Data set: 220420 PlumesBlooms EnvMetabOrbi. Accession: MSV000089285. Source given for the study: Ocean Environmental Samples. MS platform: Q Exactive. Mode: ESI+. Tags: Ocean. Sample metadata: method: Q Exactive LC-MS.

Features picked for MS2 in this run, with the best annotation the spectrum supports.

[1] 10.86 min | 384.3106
81.0701	37	C6H9+
93.0700	21	C7H9+
95.0856	100	C7H11+
107.0856	44	C8H11+
109.1013	52	C8H13+
119.0856	35	C9H11+
121.1012	26	C9H13+
123.1169	24	C9H15+
133.1012	23	C10H13+
135.1169	18	C10H15+
143.0703	18	C7H11O3+
147.1170	14	C11H15+
149.1326	38	C11H17+
159.1170	13	C12H15+
167.1064	15	C10H15O2+
181.1221	14	C11H17O2+
187.1484	20	C14H19+ (C8H23NO4 lost)
201.1638	9	C15H21+ (C7H21NO4 lost)
243.2106	22
303.2322	27	C20H31O2+ (C2H11NO2 lost)
317.2474	13	C21H33O2+ (CH9NO2 lost)
335.2581	25	C21H35O3+ (CH7NO lost)
Best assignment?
Likely formula C22H38O4 ([M+NH4]+, ion C22H42NO4+). Class: Prenol lipids. Confidence 0.99.

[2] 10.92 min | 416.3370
81.0701	80	C6H9+
83.0855	22	C6H11+
95.0856	100	C7H11+
97.1013	27	C7H13+
109.1013	74	C8H13+
121.1012	41	C9H13+
123.1169	42	C9H15+
135.1171	36	C10H15+
137.1323	30	C10H17+
149.1326	22	C11H17+
175.1487	24	C13H19+
189.1645	22	C14H21+
193.1595	22	C13H21O+
207.1744	21	C14H23O+
225.1851	30	C14H25O2+ (C9H21NO3 lost)
239.2001	20	C15H27O2+ (C8H19NO3 lost)
289.2530	86	C20H33O+ (C3H13NO4 lost)
291.2672	23
317.2474	55	C21H33O2+ (C2H13NO3 lost)
321.2790	83	C21H37O2+ (C2H9NO3 lost)
335.2584	31	C21H35O3+ (C2H11NO2 lost)
349.3103	35
Identity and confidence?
Likely formula C23H42O5 ([M+NH4]+, ion C23H46NO5+). Confidence 0.98.

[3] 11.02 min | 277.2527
81.0701	43	C6H9+ (C13H24O lost)
83.0852	4	C6H11+ (C13H22O lost)
93.0698	13	C7H9+ (C12H24O lost)
95.0856	100	C7H11+ (C12H22O lost)
107.0856	17	C8H11+ (C11H22O lost)
109.1013	56	C8H13+ (C11H20O lost)
113.0958	7	C7H13O+ (C12H20 lost)
119.0856	6	C9H11+ (C10H22O lost)
121.1012	17	C9H13+ (C10H20O lost)
123.1166	20	C9H15+ (C10H18O lost)
133.1013	5	C10H13+ (C9H20O lost)
135.1169	15	C10H15+ (C9H18O lost)
137.1326	8	C10H17+ (C9H16O lost)
139.1120	5	C9H15O+ (C10H18 lost)
147.1167	5	C11H15+ (C8H18O lost)
149.1327	27	C11H17+ (C8H16O lost)
161.1331	5	C12H17+ (C7H16O lost)
163.1480	11	C12H19+ (C7H14O lost)
189.1638	5	C14H21+ (C5H12O lost)
203.1792	9	C15H23+ (C4H10O lost)
259.2423	6	C19H31+ (H2O lost)
277.2525	22	C19H33O+ (precursor)
What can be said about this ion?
The ion is C19H33O+. Confidence 1.00.

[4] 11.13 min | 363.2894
81.0702	2
95.0854	4	C7H11+
107.0856	3
119.0857	4	C9H11+
121.1013	3
123.0805	3
133.1011	7	C10H13+
135.0803	4
135.1169	4	C10H15+
147.1172	3
149.0962	3
161.1324	3
163.1118	3
163.1482	2
175.1478	5	C13H19+ (C10H20O3 lost)
189.1636	2
191.1436	7	C13H19O+ (C10H20O2 lost)
203.1795	2
289.2152	2
303.2685	16	C21H35O+ (C2H4O2 lost)
331.2633	100	C22H35O2+ (CH4O lost)
363.2902	6	C23H39O3+ (precursor)
Annotation?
The ion is C23H39O3+. Confidence 1.00.

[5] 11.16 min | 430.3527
81.0701	30	C6H9+
83.0857	16	C6H11+
93.0700	7	C7H9+
95.0856	36	C7H11+
97.0650	7	C6H9O+
97.1015	9	C7H13+
99.0439	7	C5H7O2+
109.1015	30	C8H13+
111.0441	15	C6H7O2+
121.1013	23	C9H13+
123.1166	14	C9H15+
125.0601	8	C7H9O2+
135.1167	10	C10H15+
149.1325	11	C11H17+
303.2684	11	C21H35O+ (C3H13NO4 lost)
313.2529	11	C22H33O+ (C2H15NO4 lost)
314.3792	11
321.2787	16	C21H37O2+ (C3H11NO3 lost)
331.2635	64	C22H35O2+ (C2H13NO3 lost)
349.2740	100	C22H37O3+ (C2H11NO2 lost)
367.2848	62	C22H39O4+ (C2H9NO lost)
381.2994	12	C23H41O4+ (CH7NO lost)
What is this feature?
Likely formula C24H44O5 ([M+NH4]+, ion C24H48NO5+). Confidence 0.98.
Ranked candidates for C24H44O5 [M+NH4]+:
- CCCCCCCCCCCCCCCCC1(OC)C=CC(CC(=O)OC)OO1 0.17
- none of these 0.83

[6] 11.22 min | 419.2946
81.0701	28	C6H9+
83.0856	26	C6H11+
95.0856	35	C7H11+
97.1013	14	C7H13+
105.0700	24	C8H9+
107.0853	8	C8H11+
109.1014	24	C8H13+
119.0856	8	C9H11+
129.0699	8	C10H9+
193.1007	9	C15H13+
195.1174	8	C15H15+
209.1326	9	C16H17+
221.1327	10	C17H17+ (C12H22O2 lost)
223.1477	9	C17H19+ (C12H20O2 lost)
235.1120	16	C17H15O+ (C12H24O lost)
235.1486	12	C18H19+ (C11H20O2 lost)
259.1475	8	C20H19+ (C9H20O2 lost)
261.1284	16	C19H17O+ (C10H22O lost)
261.1636	14	C20H21+ (C9H18O2 lost)
263.1429	17	C19H19O+ (C10H20O lost)
401.2838	100	C29H37O+ (H2O lost)
419.2951	27	C29H39O2+ (precursor)
Which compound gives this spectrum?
The ion is C29H39O2+. Confidence 0.91.

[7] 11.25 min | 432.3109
95.0492	8	C6H7O+
98.0964	7	C6H12N+
99.0804	7	C6H11O+
107.0856	9	C8H11+
109.1013	13	C8H13+
113.0598	8	C6H9O2+
119.0856	15	C9H11+
121.1012	10	C9H13+
133.1009	12	C10H13+
135.1171	7	C10H15+
147.0806	10	C10H11O+
147.1169	9	C11H15+
149.1327	23	C11H17+
151.1116	9	C10H15O+
159.1167	7	C12H15+
161.1323	8	C12H17+
213.1637	9	C16H21+
273.2212	11	C19H29O+ (C7H13NO3 lost)
291.2324	12	C19H31O2+ (C7H11NO2 lost)
396.2889	26	C26H38NO2+ (2 H2O lost)
414.3004	100	C26H40NO3+ (H2O lost)
432.3101	56	C26H42NO4+ (precursor)
What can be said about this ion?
The ion is C26H42NO4+. Confidence 1.00.

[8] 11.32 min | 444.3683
81.0700	19	C6H9+
83.0856	7	C6H11+
93.0697	6	C7H9+
95.0855	28	C7H11+
107.0856	6	C8H11+
109.1011	14	C8H13+
111.0442	8	C6H7O2+
121.1014	6	C9H13+
123.1165	9	C9H15+
133.1010	6	C10H13+
135.1164	8	C10H15+
161.1329	5	C12H17+
314.2294	6
314.2731	10
314.3509	7
317.2848	6	C22H37O+ (C3H13NO4 lost)
327.2676	8	C23H35O+ (C2H15NO4 lost)
335.2937	8	C22H39O2+ (C3H11NO3 lost)
345.2796	54	C23H37O2+ (C2H13NO3 lost)
363.2899	100	C23H39O3+ (C2H11NO2 lost)
381.2999	50	C23H41O4+ (C2H9NO lost)
395.3150	12	C24H43O4+ (CH7NO lost)
Annotation?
The ion is C25H50NO5+. Confidence 1.00.

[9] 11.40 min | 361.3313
78.0241	3
83.0854	4
85.1013	100	C6H13+
89.0603	4
97.1014	7	C7H13+
99.1169	5	C7H15+
103.0753	6	C5H11O2+
111.1167	4	C8H15+
117.0913	16	C6H13O2+
148.0986	4
162.8227	3
179.1265	7
209.0947	3
217.9863	4
220.8951	4
221.1340	5
314.2549	6
314.2953	7
314.3643	6
346.0574	5
Best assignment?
Likely formula C21H44O4 ([M+H]+, ion C21H45O4+). Confidence 0.94.
Ranked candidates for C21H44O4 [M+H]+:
- 2-[2-(2-pentadecoxyethoxy)ethoxy]ethanol, CCCCCCCCCCCCCCCOCCOCCOCCO 0.16
- 1-[1-(1-dodecoxypropan-2-yloxy)propan-2-yloxy]propan-2-ol, CCCCCCCCCCCCOCC(C)OCC(C)OCC(C)O 0.03
- none of these 0.81

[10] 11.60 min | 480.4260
83.0856	7	C6H11+
85.1013	100	C6H13+
89.0597	37
91.8913	4
97.1011	11	C7H13+
99.1168	9	C7H15+
101.0960	4	C6H13O+
103.0755	6	C5H11O2+
107.0704	8	C4H11O3+
111.1165	8	C8H15+
113.1323	5	C8H17+
117.0909	27	C6H13O2+
127.1479	4	C9H19+
147.1016	9	C7H15O3+
165.1118	5	C7H17O4+
183.2106	9	C13H27+
205.1426	6	C10H21O4+
223.1541	7	C10H23O5+
241.2526	20	C16H33O+
299.2936	23
305.6699	4
463.4005	9	C26H55O6+ (NH3 lost)
What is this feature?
Likely formula C26H54O6 ([M+NH4]+, ion C26H58NO6+). Class: Organooxygen compounds. Confidence 0.99.
Ranked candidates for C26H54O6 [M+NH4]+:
- CCCCCCCCCCCCCOCC(C)OCC(C)OCC(C)OCCOCCO 0.47
- none of these 0.53

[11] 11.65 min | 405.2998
81.0701	9	C6H9+
83.0857	4
85.0651	10	C5H9O+
93.0698	3
95.0857	9	C7H11+
97.1012	3
107.0853	4	C8H11+
121.1012	5	C9H13+
163.1486	10	C12H19+
173.1324	5	C13H17+
177.1277	9	C12H17O+
181.1586	5	C12H21O+
191.1066	19	C12H15O2+
203.1428	15	C14H19O+
259.1906	21	C14H27O4+ (C11H14 lost)
289.2161	100	C19H29O2+ (C6H12O2 lost)
314.3268	3
314.3848	3
321.2434	3
345.2795	7	C23H37O2+ (C2H4O2 lost)
373.2739	28	C24H37O3+ (CH4O lost)
405.2995	16	C25H41O4+ (precursor)
What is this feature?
The ion is C25H41O4+. Confidence 0.97.

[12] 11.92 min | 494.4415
85.1013	100	C6H13+
97.1012	10	C7H13+
99.1167	13	C7H15+
103.0753	17	C5H11O2+
111.1169	8	C8H15+
113.1327	6	C8H17+
117.0910	33	C6H13O2+
144.1017	5
145.0196	5
183.2106	10	C13H27+
241.2527	21	C16H33O+
299.2950	21
314.3394	6
380.4659	5
426.0910	5
477.4121	8
Which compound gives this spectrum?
Likely formula C27H56O6 ([M+NH4]+, ion C27H60NO6+). Class: Organooxygen compounds. Confidence 0.98.

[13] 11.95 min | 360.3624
91.0542	26	C7H7+
91.8905	1
160.9450	1
193.0611	1
268.2997	18	C18H38N+ (C7H8 lost)
314.2956	1
314.3615	2
314.3916	2
328.2282	1
360.3625	100	C25H46N+ (precursor)
Best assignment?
The ion is C25H46N+. Class: Benzene and substituted derivatives. Confidence 1.00.

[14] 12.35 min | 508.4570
83.0857	7	C6H11+
85.1013	100	C6H13+
97.1011	11	C7H13+
99.1170	13	C7H15+
111.1167	8	C8H15+
113.1325	13	C8H17+
117.0910	57	C6H13O2+
127.1483	10	C9H19+
141.1639	6	C10H21+
175.1328	8	C9H19O3+
180.1089	3
183.2104	11	C13H27+
224.2206	3
241.2523	21	C16H33O+
251.1848	3
299.2942	19
314.2982	3
314.3562	5
357.3381	4
491.4323	14
Which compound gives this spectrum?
Likely formula C28H58O6 ([M+NH4]+, ion C28H62NO6+). Class: Organooxygen compounds. Confidence 0.98.
Ranked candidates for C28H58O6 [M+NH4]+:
- CCCCCCCCCCCCCOCC(C)OCC(C)OCC(C)OCC(C)OCC(C)O (in silico) 0.17
- none of these 0.83

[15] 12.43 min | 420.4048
83.0857	9	C6H11+
85.1013	100	C6H13+
97.1012	10	C7H13+
99.1168	12	C7H15+
101.0960	2
111.1165	5	C8H15+
113.1326	7	C8H17+
117.0911	28	C6H13O2+
125.1321	3
127.1478	6	C9H19+
141.1635	4	C10H21+
155.1794	4
175.1325	2
193.1427	7	C9H21O4+
211.2419	8	C15H31+
269.2834	7
314.3125	4
314.3543	4
327.3250	8	C21H43O2+ (C3H11NO2 lost)
403.3801	3
Identity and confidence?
Likely formula C24H50O4 ([M+NH4]+, ion C24H54NO4+). Confidence 0.97.
Ranked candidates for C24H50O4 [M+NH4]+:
- CCCCCCCCCCCCCCCOCC(C)OCC(C)OCC(C)O (in silico) 0.15
- 2-[2-(2-pentadecoxypropoxy)propoxy]propan-1-ol, CCCCCCCCCCCCCCCOC(C)COC(C)COC(C)CO 0.05
- none of these 0.80
